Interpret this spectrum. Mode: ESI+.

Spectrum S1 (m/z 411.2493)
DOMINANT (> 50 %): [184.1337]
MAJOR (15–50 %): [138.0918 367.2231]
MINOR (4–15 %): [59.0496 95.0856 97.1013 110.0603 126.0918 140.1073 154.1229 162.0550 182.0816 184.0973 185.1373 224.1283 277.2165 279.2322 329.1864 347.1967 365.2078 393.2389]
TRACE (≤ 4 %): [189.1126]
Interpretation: Formula only (level 4): ion C21H35N2O6+; adduct uncertain. RT = 3.4 min.
Peak assignments: m/z 393.2389 C21H33N2O5+ (loss of H2O); m/z 367.2231 C19H31N2O5+ (loss of C2H4O); m/z 365.2078 C19H29N2O5+ (loss of C2H6O); m/z 347.1967 C19H27N2O4+ (loss of C2H8O2); m/z 329.1864 C19H25N2O3+ (loss of C2H10O3); m/z 279.2322 C18H31O2+; m/z 277.2165 C18H29O2+; m/z 224.1283 C12H18NO3+; m/z 184.1337 C10H18NO2+; m/z 184.0973 C9H14NO3+; m/z 182.0816 C9H12NO3+; m/z 162.0550 C9H8NO2+; m/z 154.1229 C9H16NO+; m/z 140.1073 C8H14NO+; m/z 138.0918 C8H12NO+; m/z 126.0918 C7H12NO+; m/z 110.0603 C6H8NO+; m/z 97.1013 C7H13+; m/z 95.0856 C7H11+; m/z 59.0496 C3H7O+

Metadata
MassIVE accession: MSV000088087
